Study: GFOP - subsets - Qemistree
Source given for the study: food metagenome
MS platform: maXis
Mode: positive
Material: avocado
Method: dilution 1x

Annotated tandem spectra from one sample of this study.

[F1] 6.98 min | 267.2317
79.056; 31%
81.071; 63% C6H9+ loss of C11H22O2
91.055; 13% C7H7+ loss of C10H24O2
93.071; 50% C7H9+ loss of C10H22O2
95.086; 100% C7H11+ loss of C10H20O2
107.086; 38% C8H11+ loss of C9H20O2
109.102; 55% C8H13+ loss of C9H18O2
121.101; 67%
135.117; 50%
149.132; 27% C11H17+ loss of C6H14O2
-> The ion is C17H31O2+. Confidence 0.99.

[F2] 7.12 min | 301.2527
81.035; 39% C5H5O+
81.071; 67% C6H9+
91.055; 28% C7H7+
93.070; 27% C7H9+
95.086; 100% C7H11+
105.070; 33% C8H9+ loss of C13H24O
109.101; 40% C8H13+ loss of C13H20O
131.085; 38% C10H11+ loss of C11H22O
145.100; 27%
301.252; 31% C21H33O+ (precursor)
-> The ion is C21H33O+. Confidence 0.99.

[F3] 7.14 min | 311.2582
93.070; 50% C7H9+
95.086; 65% C7H11+
109.100; 46% C8H13+
113.060; 98% C6H9O2+ loss of C13H26O
121.101; 94%
131.086; 52% C10H11+ loss of C9H24O3
133.101; 100% C10H13+ loss of C9H22O3
135.118; 89%
147.117; 51% C11H15+ loss of C8H20O3
219.210; 47% C16H27+ loss of C3H8O3
-> The ion is C19H35O3+. Confidence 0.97.

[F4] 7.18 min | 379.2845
81.071; 56% C6H9+
93.070; 40% C7H9+
95.086; 100% C7H11+
109.101; 66% C8H13+
113.060; 45%
121.101; 44%
123.117; 36% C9H15+
133.101; 42% C10H13+
135.117; 38%
301.252; 59%
-> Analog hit: MG 18:3 | [M+H]+ | delta +26.0157 | +C2H2. So [M+H]+ of C23H38O4. Treat the relationship as a lead only.

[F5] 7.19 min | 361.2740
131.085; 58% C10H11+
133.100; 43%
143.084; 51%
145.100; 59%
147.118; 50% C11H15+
157.102; 39% C12H13+
171.116; 79% C13H15+ loss of C10H22O3
185.132; 74% C14H17+ loss of C9H20O3
245.227; 77% C18H29+ loss of C5H8O3
283.242; 100% C21H31+ loss of C2H6O3
-> The ion is C23H37O3+. Confidence 1.00.

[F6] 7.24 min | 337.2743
81.034; 100% C5H5O+
95.049; 18% C6H7O+
113.060; 9% C6H9O2+
119.086; 9% C9H11+
121.101; 12%
131.086; 8% C10H11+
133.103; 9%
145.101; 11% C11H13+ loss of C10H24O3
147.116; 8% C11H15+ loss of C10H22O3
319.264; 8% C21H35O2+ loss of H2O
-> Likely formula C21H36O3 ([M+H]+, ion C21H37O3+). Confidence 0.94.
Structure candidates for C21H36O3 [M+H]+, most likely first: furan-2-ylmethyl hexadecanoate, CCCCCCCCCCCCCCCC(=O)OCc1ccco1 (0.10); none of these (0.90)

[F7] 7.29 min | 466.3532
128.070; 72% C6H10NO2+
129.074; 6%
146.081; 34% C6H12NO3+
188.092; 100% C8H14NO4+
189.095; 8%
364.319; 3%
464.372; 4%
466.352; 14% C27H48NO5+ (precursor)
-> Formula only (level 4): C27H47NO5, [M+H]+.

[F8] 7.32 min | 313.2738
81.071; 58% C6H9+
93.071; 56% C7H9+
95.086; 100% C7H11+
105.070; 48% C8H9+
107.086; 55% C8H11+
109.101; 58% C8H13+
121.101; 85%
133.101; 65% C10H13+ loss of C9H24O3
135.116; 59%
147.117; 52% C11H15+ loss of C8H22O3
-> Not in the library, but it fragments like 11-deoxy Prostaglandin F1-beta (CCCCCC(O)C=CC1CCC(O)C1CCCCCCC(=O)O) offset by -27.9949 = -CO. That gives C19H36O3 ([M+H]+). The link is tentative.

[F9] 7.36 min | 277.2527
91.055; 69% C7H7+ loss of C12H26O
93.071; 59% C7H9+ loss of C12H24O
95.086; 82% C7H11+ loss of C12H22O
105.070; 79% C8H9+ loss of C11H24O
107.086; 53% C8H11+ loss of C11H22O
119.086; 83% C9H11+ loss of C10H22O
121.101; 78%
133.101; 100% C10H13+ loss of C9H20O
135.116; 52%
147.116; 86% C11H15+ loss of C8H18O
-> The ion is C19H33O+. Confidence 0.99.

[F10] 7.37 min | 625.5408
95.086; 13% C7H11+
109.101; 14% C8H13+
121.102; 19%
135.117; 18%
259.242; 38% C19H31+
277.252; 28% C19H33O+
295.263; 100% C19H35O2+
296.267; 21%
622.029; 83%
623.031; 29%
-> The ion is C38H73O6+. Confidence 0.98.

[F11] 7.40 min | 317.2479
79.055; 24% C6H7+
81.035; 100% C5H5O+
91.054; 26% C7H7+
93.070; 32% C7H9+
95.049; 24% C6H7O+
95.085; 25% C7H11+
131.086; 35% C10H11+ loss of C11H22O2
133.101; 31% C10H13+ loss of C11H20O2
205.122; 23% C13H17O2+ loss of C8H16
317.248; 39% C21H33O2+ (precursor)
-> The ion is C21H33O2+. Confidence 0.96.

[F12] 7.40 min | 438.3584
86.097; 4%
114.091; 55% C6H12NO+
115.095; 4%
132.102; 13% C6H14NO2+
160.097; 100% C7H14NO3+
161.100; 8%
317.247; 3%
392.352; 4%
-> Likely formula C26H47NO4 ([M+H]+, ion C26H48NO4+). Class: Carboxylic acids and derivatives. Confidence 0.86.

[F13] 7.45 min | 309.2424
79.055; 50% C6H7+
81.071; 64% C6H9+
91.054; 51% C7H7+
93.071; 100% C7H9+
95.086; 85% C7H11+
105.045; 31%
107.085; 66% C8H11+
109.101; 51% C8H13+
121.101; 60%
135.117; 47%
-> The ion is C19H33O3+. Confidence 1.00.
Structure candidates for C19H34O4 [M+H-H2O]+, most likely first: Avocadyne Acetate, C#CCCCCCCCCCCCC(O)CC(O)COC(C)=O (0.11); none of these (0.89)

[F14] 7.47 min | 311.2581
67.055; 11% C5H7+
79.055; 19% C6H7+
81.071; 42% C6H9+
91.055; 12% C7H7+
93.070; 28% C7H9+
95.086; 100% C7H11+
107.085; 23% C8H11+
109.101; 43% C8H13+
121.101; 32%
135.116; 23%
-> The ion is C19H35O3+. Class: Fatty Acyls. Confidence 1.00.

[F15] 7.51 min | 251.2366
79.055; 48% C6H7+ loss of C11H24O
81.071; 82%
83.087; 22%
93.070; 78% C7H9+ loss of C10H22O
95.086; 100% C7H11+ loss of C10H20O
107.086; 34% C8H11+ loss of C9H20O
109.101; 68% C8H13+ loss of C9H18O
121.102; 74%
135.117; 62%
251.236; 26% C17H31O+ (precursor)
-> The ion is C17H31O+. Confidence 1.00.

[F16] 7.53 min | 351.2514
79.055; 52% C6H7+
81.034; 51% C5H5O+
81.071; 71% C6H9+
93.070; 64% C7H9+
95.086; 100% C7H11+
105.071; 37%
107.086; 57% C8H11+
109.101; 46% C8H13+
121.102; 39%
135.115; 45%
-> The ion is C19H36NaO4+. Class: Fatty Acyls. This ion alone may not settle the call. Confidence 0.92.

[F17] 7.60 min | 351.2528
79.054; 61% C6H7+
81.034; 56% C5H5O+
81.071; 65%
93.070; 78% C7H9+
95.085; 100% C7H11+
105.071; 34% C8H9+
107.085; 47%
109.102; 37% C8H13+
121.101; 44%
351.252; 48% C21H35O4+ (precursor)
-> The ion is C21H35O4+. Confidence 0.96.

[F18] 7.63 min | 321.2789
93.071; 57% C7H9+
95.086; 83% C7H11+
119.085; 62% C9H11+
121.101; 100%
131.085; 58% C10H11+ loss of C11H26O2
133.101; 90% C10H13+ loss of C11H24O2
135.116; 96%
145.101; 68% C11H13+ loss of C10H24O2
147.116; 63% C11H15+ loss of C10H22O2
285.257; 60% C21H33+ loss of 2 H2O
-> Likely formula C21H36O2 ([M+H]+, ion C21H37O2+). Confidence 0.73.
Structure candidates for C21H36O2 [M+H]+, most likely first: pregnanediol, CC(O)C1CCC2C3CCC4CC(O)CCC4(C)C3CCC12C (0.28); bolasterone m, CC1CC2CC(O)CCC2(C)C2CCC3(C)C(CCC3(C)O)C12 (0.05); none of these (0.67)

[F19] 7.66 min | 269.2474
79.055; 49% C6H7+ loss of C11H26O2
81.070; 50% C6H9+ loss of C11H24O2
87.044; 34% C4H7O2+ loss of C13H26
93.071; 79% C7H9+ loss of C10H24O2
95.086; 100% C7H11+ loss of C10H22O2
107.085; 45% C8H11+ loss of C9H22O2
109.101; 38% C8H13+ loss of C9H20O2
121.101; 82%
135.117; 56%
149.131; 23%
-> The ion is C17H33O2+. Confidence 1.00.

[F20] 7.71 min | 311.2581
67.056; 17%
79.055; 15% C6H7+
81.071; 52% C6H9+
93.070; 24% C7H9+
95.086; 100% C7H11+
107.086; 15% C8H11+
109.102; 45% C8H13+
121.101; 26%
123.116; 12% C9H15+ loss of C10H20O3
135.117; 21%
-> The ion is C19H35O3+. Class: Fatty Acyls. Confidence 1.00.

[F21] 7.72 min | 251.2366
79.055; 27% C6H7+ loss of C11H24O
81.072; 49%
93.070; 49% C7H9+ loss of C10H22O
95.086; 100% C7H11+ loss of C10H20O
107.086; 48% C8H11+ loss of C9H20O
109.101; 47% C8H13+ loss of C9H18O
121.100; 44%
135.116; 50%
233.227; 17% C17H29+ loss of H2O
251.235; 38% C17H31O+ (precursor)
-> The ion is C17H31O+. Confidence 1.00.

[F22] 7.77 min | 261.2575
79.055; 44% C6H7+ loss of C13H26
81.070; 40% C6H9+ loss of C13H24
93.071; 64% C7H9+ loss of C12H24
95.086; 83% C7H11+ loss of C12H22
107.086; 59% C8H11+ loss of C11H22
109.101; 50% C8H13+ loss of C11H20
121.101; 100%
135.116; 75%
149.132; 33% C11H17+ loss of C8H16
261.257; 29% C19H33+ (precursor)
-> The ion is C19H33+. Confidence 1.00.

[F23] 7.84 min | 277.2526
81.034; 97% C5H5O+ loss of C14H28
81.071; 61% C6H9+ loss of C13H24O
91.055; 77% C7H7+ loss of C12H26O
93.070; 58% C7H9+ loss of C12H24O
95.086; 100% C7H11+ loss of C12H22O
105.070; 77% C8H9+ loss of C11H24O
119.084; 58%
121.100; 47%
133.101; 81% C10H13+ loss of C9H20O
277.254; 63% C19H33O+ (precursor)
-> The ion is C19H33O+. Confidence 0.99.

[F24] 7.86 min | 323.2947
81.071; 60% C6H9+
93.071; 53% C7H9+
95.086; 100% C7H11+
107.086; 47% C8H11+
109.101; 70% C8H13+
121.101; 81%
133.101; 50% C10H13+ loss of C11H26O2
135.117; 75%
149.132; 35% C11H17+ loss of C10H22O2
323.295; 39% C21H39O2+ (precursor)
-> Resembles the [M+H]+ spectrum of FA 20:2 (m/z 309.2788); the precursor differs by +CH2. That gives C21H38O2 ([M+H]+). Suggests one more CH2 (methylated form or homolog). The formula is firmer than the structure.

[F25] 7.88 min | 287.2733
93.071; 50% C7H9+ loss of C14H26
95.086; 44% C7H11+ loss of C14H24
107.086; 48% C8H11+ loss of C13H24
119.085; 44% C9H11+ loss of C12H24
121.101; 100%
133.101; 68% C10H13+ loss of C11H22
135.117; 71%
147.117; 64% C11H15+ loss of C10H20
161.132; 54% C12H17+ loss of C9H18
287.273; 90% C21H35+ (precursor)
-> The ion is C21H35+. Confidence 0.99.

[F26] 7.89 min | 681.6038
95.086; 18% C7H11+
109.101; 19% C8H13+
121.101; 27%
123.117; 13% C9H15+
135.117; 31%
149.132; 16% C11H17+
287.273; 51% C21H35+
305.284; 38% C21H37O+
323.295; 100% C21H39O2+
324.298; 23%
-> The ion is C42H81O6+. Confidence 0.98.

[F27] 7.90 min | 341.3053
81.071; 56% C6H9+
93.071; 58% C7H9+
95.086; 100% C7H11+
107.086; 54% C8H11+
109.101; 67% C8H13+
119.086; 35% C9H11+
121.101; 100%
133.101; 54% C10H13+
135.117; 77%
147.117; 39% C11H15+ loss of C10H26O3
-> The ion is C21H41O3+. Confidence 1.00.

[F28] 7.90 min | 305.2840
81.071; 61% C6H9+
93.070; 59% C7H9+
95.086; 98% C7H11+
107.086; 67% C8H11+ loss of C13H26O
109.101; 66% C8H13+ loss of C13H24O
121.101; 100%
133.101; 78% C10H13+ loss of C11H24O
135.117; 88%
147.117; 66% C11H15+ loss of C10H22O
305.284; 58% C21H37O+ (precursor)
-> The ion is C21H37O+. Confidence 1.00.

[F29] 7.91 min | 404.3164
110.060; 18% C6H8NO+
138.091; 14% C8H12NO+
150.091; 32% C9H12NO+
152.107; 14% C9H14NO+
166.086; 24% C9H12NO2+
178.086; 100% C10H12NO2+
318.279; 15% C21H36NO+ loss of C4H6O2
358.310; 26% C24H40NO+ loss of CH2O2
386.306; 28% C25H40NO2+ loss of H2O
404.316; 65% C25H42NO3+ (precursor)
-> Best ion formula, uncertain: C25H42NO3+. Confidence 0.88.

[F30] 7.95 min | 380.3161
81.071; 52%
93.070; 76% C7H9+
95.086; 90% C7H11+
107.085; 78% C8H11+
121.101; 89%
133.101; 68% C10H13+
135.117; 64%
147.117; 47% C11H15+
301.252; 41%
362.305; 100% C23H40NO2+ loss of H2O
-> Likely formula C23H41NO3 ([M+H]+, ion C23H42NO3+). Confidence 0.84.
